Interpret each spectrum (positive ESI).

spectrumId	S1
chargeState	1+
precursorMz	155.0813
mz=155.081 rel_int=47 ann=C7H11N2O2+ (precursor)
mz=150.969 rel_int=4
mz=138.075 rel_int=4
mz=137.071 rel_int=100 ann=C7H9N2O+ (loss of H2O)
mz=136.931 rel_int=10
mz=132.958 rel_int=3
mz=131.974 rel_int=19
mz=113.964 rel_int=45
mz=110.071 rel_int=9
mz=110.060 rel_int=5 ann=C6H8NO+ (loss of CH3NO)
mz=109.076 rel_int=9 ann=C6H9N2+ (loss of CH2O2)
mz=109.065 rel_int=5
mz=95.060 rel_int=50 ann=C5H7N2+ (loss of C2H4O2)
mz=90.948 rel_int=8
mz=72.937 rel_int=25
//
C7H11N2O2+; most likely C7H10N2O2 as [M+H]+. No structure assigned. Estimated probability 0.97. Retention 24 s.

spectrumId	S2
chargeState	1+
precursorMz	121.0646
mz=121.065 rel_int=100 ann=C8H9O+ (precursor)
mz=105.045 rel_int=2
mz=104.009 rel_int=2
mz=103.054 rel_int=35 ann=C8H7+ (loss of H2O)
mz=99.003 rel_int=2
mz=97.008 rel_int=15
mz=95.049 rel_int=14 ann=C6H7O+ (loss of C2H2)
mz=93.070 rel_int=40 ann=C7H9+ (loss of CO)
mz=91.054 rel_int=25 ann=C7H7+ (loss of CH2O)
mz=84.960 rel_int=3
mz=78.997 rel_int=3
mz=74.060 rel_int=3
mz=65.039 rel_int=2 ann=C5H5+ (loss of C3H4O)
mz=56.050 rel_int=2
mz=53.039 rel_int=2 ann=C4H5+ (loss of C4H4O)
//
Composition C8H9O+; not identified further. Estimated probability 1.00. Retention 24 s.

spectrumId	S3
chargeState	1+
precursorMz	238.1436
mz=238.144 rel_int=59 ann=C13H20NO3+ (precursor)
mz=221.137 rel_int=7
mz=220.133 rel_int=100 ann=C13H18NO2+ (loss of H2O)
mz=220.097 rel_int=3
mz=190.122 rel_int=29 ann=C12H16NO+ (loss of CH4O2)
mz=189.115 rel_int=49 ann=C12H15NO+•
mz=175.099 rel_int=4
mz=159.080 rel_int=6 ann=C11H11O+ (loss of C2H9NO2)
mz=138.054 rel_int=5 ann=C7H8NO2+
mz=133.065 rel_int=5 ann=C9H9O+
mz=118.086 rel_int=5 ann=C5H12NO2+
mz=101.060 rel_int=5 ann=C5H9O2+
mz=58.065 rel_int=3
//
C13H20NO3+; most likely C13H19NO3 as [M+H]+. No structure assigned. Estimated probability 0.97. Retention 24 s.

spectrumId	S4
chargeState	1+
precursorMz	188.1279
mz=188.128 rel_int=100 ann=C9H18NO3+ (precursor)
mz=170.117 rel_int=40 ann=C9H16NO2+ (loss of H2O)
mz=170.081 rel_int=7
mz=152.070 rel_int=9
mz=142.123 rel_int=15 ann=C8H16NO+ (loss of CH2O2)
mz=142.086 rel_int=14 ann=C7H12NO2+ (loss of C2H6O)
mz=130.086 rel_int=7 ann=C6H12NO2+ (loss of C3H6O)
mz=129.102 rel_int=4
mz=128.107 rel_int=8 ann=C7H14NO+ (loss of C2H4O2)
mz=128.070 rel_int=29 ann=C6H10NO2+ (loss of C3H8O)
mz=126.091 rel_int=5 ann=C7H12NO+ (loss of C2H6O2)
mz=124.112 rel_int=41 ann=C8H14N+ (loss of CH2O2 + H2O)
mz=124.076 rel_int=5 ann=C7H10NO+ (loss of C2H8O2)
mz=116.070 rel_int=27 ann=C5H10NO2+ (loss of C4H8O)
mz=114.055 rel_int=5 ann=C5H8NO2+ (loss of C4H10O)
mz=86.096 rel_int=42 ann=C5H12N+
mz=84.081 rel_int=10 ann=C5H10N+
mz=84.044 rel_int=5 ann=C4H6NO+
mz=82.065 rel_int=5 ann=C5H8N+
mz=81.070 rel_int=4 ann=C6H9+
mz=72.081 rel_int=16 ann=C4H10N+
mz=70.065 rel_int=12 ann=C4H8N+
//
C9H18NO3+; most likely C9H17NO3 as [M+H]+. No structure assigned. Estimated probability 0.86. Retention 23 s.
Chance of each structure for C9H17NO3 [M+H]+: 1-butyl-4-hydroxypyrrolidine-2-carboxylic acid, CCCCN1CC(O)CC1C(=O)O 0.10 | not listed 0.90

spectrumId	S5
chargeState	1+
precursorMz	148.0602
mz=148.061 rel_int=6 ann=C5H10NO4+ (precursor)
mz=130.086 rel_int=5
mz=130.050 rel_int=25 ann=C5H8NO3+ (loss of H2O)
mz=124.015 rel_int=3
mz=102.055 rel_int=32 ann=C4H8NO2+ (loss of CH2O2)
mz=84.081 rel_int=13
mz=84.044 rel_int=100 ann=C4H6NO+ (loss of CH2O2 + H2O)
//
Neutral formula C5H9NO4 ([M+H]+); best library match glutamic acid, SMILES NC(CCC(=O)O)C(=O)O. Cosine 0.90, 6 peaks. Retention 19 s.

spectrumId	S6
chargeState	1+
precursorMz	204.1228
mz=204.121 rel_int=43 ann=C9H18NO4+ (precursor)
mz=186.112 rel_int=10 ann=C9H16NO3+ (loss of H2O)
mz=158.128 rel_int=4
mz=145.049 rel_int=14 ann=C6H9O4+ (loss of C3H9N)
mz=144.102 rel_int=7 ann=C7H14NO2+ (loss of C2H4O2)
mz=126.055 rel_int=5 ann=C6H8NO2+ (loss of C3H10O2)
mz=116.070 rel_int=6 ann=C5H10NO2+ (loss of C4H8O2)
mz=102.091 rel_int=3
mz=85.028 rel_int=100 ann=C4H5O2+
mz=84.081 rel_int=5 ann=C5H10N+
mz=84.044 rel_int=4
mz=72.081 rel_int=4 ann=C4H10N+
mz=70.065 rel_int=4
mz=60.081 rel_int=16 ann=C3H10N+
//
Composition C9H18NO4+; not identified further. Estimated probability 1.00. Retention 20 s.

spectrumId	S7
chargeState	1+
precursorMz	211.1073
mz=211.108 rel_int=57 ann=C10H15N2O3+ (precursor)
mz=205.927 rel_int=9
mz=194.080 rel_int=16 ann=C10H12NO3+ (loss of NH3)
mz=193.930 rel_int=16
mz=193.096 rel_int=4 ann=C10H13N2O2+ (loss of H2O)
mz=192.102 rel_int=5
mz=192.065 rel_int=4
mz=188.924 rel_int=9
mz=187.917 rel_int=8
mz=166.087 rel_int=5 ann=C9H12NO2+ (loss of CH3NO)
mz=153.074 rel_int=3
mz=152.070 rel_int=100 ann=C8H10NO2+ (loss of C2H5NO)
mz=151.087 rel_int=4 ann=C8H11N2O+ (loss of C2H4O2)
mz=151.038 rel_int=4 ann=C8H7O3+ (loss of C2H8N2)
mz=150.055 rel_int=3
mz=140.070 rel_int=12 ann=C7H10NO2+ (loss of C3H5NO)
mz=134.060 rel_int=16 ann=C8H8NO+ (loss of C2H7NO2)
mz=121.065 rel_int=4 ann=C8H9O+ (loss of C2H6N2O2)
mz=112.039 rel_int=10 ann=C5H6NO2+ (loss of C5H9NO)
mz=101.060 rel_int=5 ann=C5H9O2+
mz=55.055 rel_int=4
//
Composition C10H15N2O3+; not identified further. Estimated probability 0.99. Retention 26 s.

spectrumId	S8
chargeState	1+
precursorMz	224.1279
mz=224.128 rel_int=41 ann=C12H18NO3+ (precursor)
mz=207.121 rel_int=6
mz=206.117 rel_int=100 ann=C12H16NO2+ (loss of H2O)
mz=188.107 rel_int=8 ann=C12H14NO+ (loss of 2 H2O)
mz=176.107 rel_int=13 ann=C11H14NO+ (loss of CH4O2)
mz=175.099 rel_int=10 ann=C11H13NO+•
mz=175.075 rel_int=4
mz=161.083 rel_int=3
mz=157.065 rel_int=4
mz=147.080 rel_int=3
mz=145.064 rel_int=4 ann=C10H9O+ (loss of C2H9NO2)
mz=133.064 rel_int=7 ann=C9H9O+ (loss of C3H9NO2)
mz=107.049 rel_int=6 ann=C7H7O+
//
Composition C12H18NO3+; not identified further. Estimated probability 1.00. Retention 22 s.

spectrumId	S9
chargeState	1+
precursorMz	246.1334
mz=246.132 rel_int=36 ann=C11H20NO5+ (precursor)
mz=228.122 rel_int=36
mz=218.139 rel_int=13 ann=C10H20NO4+ (loss of CO)
mz=210.112 rel_int=9 ann=C11H16NO3+ (loss of 2 H2O)
mz=200.128 rel_int=92 ann=C10H18NO3+ (loss of CH2O2)
mz=186.112 rel_int=7 ann=C9H16NO3+ (loss of C2H4O2)
mz=182.118 rel_int=26 ann=C10H16NO2+ (loss of CH2O2 + H2O)
mz=154.050 rel_int=5
mz=132.065 rel_int=7 ann=C5H10NO3+
mz=131.058 rel_int=28
mz=130.086 rel_int=10 ann=C6H12NO2+
mz=130.050 rel_int=7 ann=C5H8NO3+
mz=128.107 rel_int=5 ann=C7H14NO+
mz=102.091 rel_int=8 ann=C5H12NO+
mz=100.076 rel_int=6 ann=C5H10NO+
mz=87.031 rel_int=9
mz=86.096 rel_int=100 ann=C5H12N+
mz=86.060 rel_int=5 ann=C4H8NO+
mz=84.081 rel_int=8 ann=C5H10N+
mz=84.044 rel_int=6 ann=C4H6NO+
mz=72.081 rel_int=21 ann=C4H10N+
mz=70.065 rel_int=10 ann=C4H8N+
//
Composition C11H20NO5+; not identified further. Estimated probability 1.00. Retention 25 s.

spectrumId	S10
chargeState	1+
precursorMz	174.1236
mz=174.124 rel_int=100 ann=C7H16N3O2+ (precursor)
mz=156.102 rel_int=5
mz=143.081 rel_int=7 ann=C6H11N2O2+ (loss of CH5N)
mz=128.107 rel_int=6
mz=128.071 rel_int=3 ann=C6H10NO2+ (loss of CH6N2)
mz=125.071 rel_int=4 ann=C6H9N2O+ (loss of CH7NO)
mz=118.086 rel_int=2 ann=C5H12NO2+ (loss of C2H4N2)
mz=116.070 rel_int=7 ann=C5H10NO2+ (loss of C2H6N2)
mz=114.055 rel_int=2 ann=C5H8NO2+ (loss of C2H8N2)
mz=112.076 rel_int=6 ann=C6H10NO+ (loss of CH6N2O)
mz=110.097 rel_int=2
mz=104.071 rel_int=17 ann=C4H10NO2+ (loss of C3H6N2)
mz=88.087 rel_int=4 ann=C3H10N3+ (loss of C4H6O2)
mz=87.044 rel_int=28 ann=C4H7O2+ (loss of C3H9N3)
mz=86.060 rel_int=4 ann=C4H8NO+ (loss of C3H8N2O)
mz=84.960 rel_int=3
mz=72.081 rel_int=3 ann=C4H10N+
mz=71.061 rel_int=21 ann=C3H7N2+
mz=70.065 rel_int=13 ann=C4H8N+
mz=60.056 rel_int=6
mz=57.045 rel_int=17 ann=C2H5N2+
mz=56.965 rel_int=3
//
C7H16N3O2+; most likely C7H15N3O2 as [M+H]+. No structure assigned. Estimated probability 0.92. Retention 23 s.
Chance of each structure for C7H15N3O2 [M+H]+: CN=C(NC)NCCCC(=O)O (in silico) 0.21 | not listed 0.79

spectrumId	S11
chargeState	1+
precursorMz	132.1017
mz=90.903 rel_int=3
mz=90.055 rel_int=100 ann=C3H8NO2+ (loss of C3H6)
mz=87.100 rel_int=3
mz=87.055 rel_int=3
mz=86.096 rel_int=100 ann=C5H12N+ (loss of CH2O2)
mz=72.937 rel_int=3
mz=69.070 rel_int=3
//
C6H14NO2+; most likely C6H13NO2 as [M+H]+. No structure assigned. Estimated probability 0.96. Retention 23 s.
Chance of each structure for C6H13NO2 [M+H]+: 2-(propan-2-ylamino)propanoic acid, CC(C)NC(C)C(=O)O 0.05 | Leucine, CC(C)CC(N)C(=O)O 0.05 | not listed 0.90

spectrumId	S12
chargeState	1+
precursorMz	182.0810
mz=182.080 rel_int=59 ann=C9H12NO3+ (precursor)
mz=176.982 rel_int=6
mz=165.066 rel_int=6
mz=165.054 rel_int=40 ann=C9H9O3+ (loss of NH3)
mz=164.070 rel_int=29
mz=159.013 rel_int=15
mz=158.972 rel_int=7
mz=150.055 rel_int=6
mz=147.044 rel_int=13 ann=C9H7O2+ (loss of H2O + NH3)
mz=140.070 rel_int=6
mz=137.060 rel_int=6 ann=C8H9O2+ (loss of CH3NO)
mz=136.076 rel_int=100 ann=C8H10NO+ (loss of CH2O2)
mz=123.054 rel_int=5
mz=123.044 rel_int=33 ann=C7H7O2+ (loss of C2H5NO)
mz=122.060 rel_int=5
mz=121.065 rel_int=17 ann=C8H9O+ (loss of CH3NO2)
mz=119.049 rel_int=19 ann=C8H7O+ (loss of CH5NO2)
mz=96.044 rel_int=8
mz=95.060 rel_int=8
mz=95.049 rel_int=6 ann=C6H7O+ (loss of C3H5NO2)
mz=91.054 rel_int=7 ann=C7H7+ (loss of C2H5NO3)
mz=87.044 rel_int=5
//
[M+H]+ of C9H11NO3. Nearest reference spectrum Tyrosine, OC(=O)C(N)Cc1ccc(O)cc1; the fit is partial, so an isomer is as likely. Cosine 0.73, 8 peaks. Retention 24 s.

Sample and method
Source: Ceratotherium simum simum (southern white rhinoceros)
Instrument: Q Exactive
Sample: method: C18 reverse phase, positive ESI, Q Exactive; extract: methanol-water (1:1); sex: female; health: healthy; material: feces
Data set: SD Zoo - Rhino fecal samples 2019
MassIVE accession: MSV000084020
